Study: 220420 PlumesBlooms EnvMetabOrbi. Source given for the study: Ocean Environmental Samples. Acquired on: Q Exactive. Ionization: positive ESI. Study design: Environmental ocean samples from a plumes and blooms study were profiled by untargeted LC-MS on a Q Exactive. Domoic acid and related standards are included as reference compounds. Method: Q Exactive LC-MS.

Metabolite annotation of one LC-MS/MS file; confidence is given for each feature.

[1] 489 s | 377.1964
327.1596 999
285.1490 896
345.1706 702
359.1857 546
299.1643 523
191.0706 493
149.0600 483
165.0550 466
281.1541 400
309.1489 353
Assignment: Ion formula C21H29O6+; adduct and structure open. Estimated probability 1.00.
Peak assignments: 359.1857 = C21H27O5+ loss of H2O; 345.1706 = C20H25O5+ loss of CH4O; 327.1596 = C20H23O4+ loss of CH6O2; 309.1489 = C20H21O3+ loss of CH8O3; 299.1643 = C19H23O3+ loss of C2H6O3; 285.1490 = C18H21O3+ loss of C3H8O3; 281.1541 = C19H21O2+ loss of C2H8O4; 191.0706 = C11H11O3+; 165.0550 = C9H9O3+; 149.0600 = C9H9O2+

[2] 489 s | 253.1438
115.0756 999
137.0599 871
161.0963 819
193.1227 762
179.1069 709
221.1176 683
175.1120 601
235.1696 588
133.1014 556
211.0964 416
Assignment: Ion formula C14H21O4+; adduct and structure open. Estimated probability 1.00.
Peak assignments: 221.1176 = C13H17O3+ loss of CH4O; 211.0964 = C11H15O4+ loss of C3H6; 193.1227 = C12H17O2+ loss of C2H4O2; 179.1069 = C11H15O2+ loss of C3H6O2; 175.1120 = C12H15O+ loss of C2H6O3; 161.0963 = C11H13O+ loss of C3H8O3; 137.0599 = C8H9O2+; 133.1014 = C10H13+; 115.0756 = C6H11O2+

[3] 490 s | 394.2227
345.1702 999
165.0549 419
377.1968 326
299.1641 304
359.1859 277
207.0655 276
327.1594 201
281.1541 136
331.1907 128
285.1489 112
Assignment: C21H32NO6+; most likely C21H28O6 as [M+NH4]+. No structure assigned. Estimated probability 0.98.
Peak assignments: 377.1968 = C21H29O6+ loss of NH3; 359.1859 = C21H27O5+ loss of H2O + NH3; 345.1702 = C20H25O5+ loss of CH7NO; 331.1907 = C20H27O4+ loss of CH5NO2; 327.1594 = C20H23O4+ loss of CH9NO2; 299.1641 = C19H23O3+ loss of C2H9NO3; 285.1489 = C18H21O3+; 281.1541 = C19H21O2+; 207.0655 = C11H11O4+; 165.0549 = C9H9O3+

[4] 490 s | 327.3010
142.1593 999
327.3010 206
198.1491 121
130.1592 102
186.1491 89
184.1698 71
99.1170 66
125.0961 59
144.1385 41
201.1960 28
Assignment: C19H39N2O2+; most likely C19H38N2O2 as [M+H]+. No structure assigned. Estimated probability 0.97.
Peak assignments: 327.3010 = C19H39N2O2+ (precursor); 198.1491 = C11H20NO2+; 186.1491 = C10H20NO2+; 184.1698 = C11H22NO+; 144.1385 = C8H18NO+; 142.1593 = C9H20N+; 130.1592 = C8H20N+; 125.0961 = C8H13O+; 99.1170 = C7H15+

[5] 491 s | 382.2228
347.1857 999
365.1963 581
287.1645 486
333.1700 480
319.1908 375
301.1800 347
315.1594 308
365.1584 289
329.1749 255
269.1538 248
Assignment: C20H32NO6+; most likely C20H28O6 as [M+NH4]+. No structure assigned. Estimated probability 0.98.
Peak assignments: 365.1963 = C20H29O6+ loss of NH3; 347.1857 = C20H27O5+ loss of H2O + NH3; 333.1700 = C19H25O5+ loss of CH7NO; 329.1749 = C20H25O4+ loss of 2 H2O + NH3; 319.1908 = C19H27O4+ loss of CH5NO2; 315.1594 = C19H23O4+ loss of CH9NO2; 301.1800 = C19H25O3+ loss of CH7NO3; 287.1645 = C18H23O3+ loss of C2H9NO3; 269.1538 = C18H21O2+

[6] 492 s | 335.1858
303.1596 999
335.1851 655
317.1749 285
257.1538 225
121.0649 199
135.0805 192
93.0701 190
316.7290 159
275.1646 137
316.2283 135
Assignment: Ion formula C19H27O5+; adduct and structure open. Estimated probability 1.00.
Peak assignments: 335.1851 = C19H27O5+ (precursor); 317.1749 = C19H25O4+ loss of H2O; 303.1596 = C18H23O4+ loss of CH4O; 275.1646 = C17H23O3+ loss of C2H4O2; 257.1538 = C17H21O2+ loss of C2H6O3; 135.0805 = C9H11O+; 121.0649 = C8H9O+; 93.0701 = C7H9+

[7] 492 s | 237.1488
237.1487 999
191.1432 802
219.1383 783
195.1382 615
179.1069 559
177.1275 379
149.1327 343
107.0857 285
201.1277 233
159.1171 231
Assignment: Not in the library, but it fragments like Valerenic acid (CC(=CC1CCC(C)C2CCC(C)=C12)C(=O)O) offset by +1.9793 = +O -CH2. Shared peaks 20, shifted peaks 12. So [M+H]+ of C14H20O3. The scaffold is a hypothesis.
Peak assignments: 237.1487 = C14H21O3+ (precursor); 219.1383 = C14H19O2+ loss of H2O; 201.1277 = C14H17O+ loss of 2 H2O; 191.1432 = C13H19O+ loss of CH2O2; 179.1069 = C11H15O2+ loss of C3H6O; 159.1171 = C12H15+ loss of C2H6O3; 149.1327 = C11H17+ loss of C3H4O3; 107.0857 = C8H11+

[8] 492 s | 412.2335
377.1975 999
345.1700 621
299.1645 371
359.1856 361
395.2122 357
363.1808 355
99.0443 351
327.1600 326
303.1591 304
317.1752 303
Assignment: C21H34NO7+; most likely C21H30O7 as [M+NH4]+. No structure assigned. Estimated probability 0.95.
Peak assignments: 377.1975 = C21H29O6+ loss of H2O + NH3; 363.1808 = C20H27O6+ loss of CH7NO; 359.1856 = C21H27O5+ loss of 2 H2O + NH3; 345.1700 = C20H25O5+ loss of CH9NO2; 327.1600 = C20H23O4+ loss of CH11NO3; 317.1752 = C19H25O4+ loss of C2H9NO3; 303.1591 = C18H23O4+; 299.1645 = C19H23O3+; 99.0443 = C5H7O2+
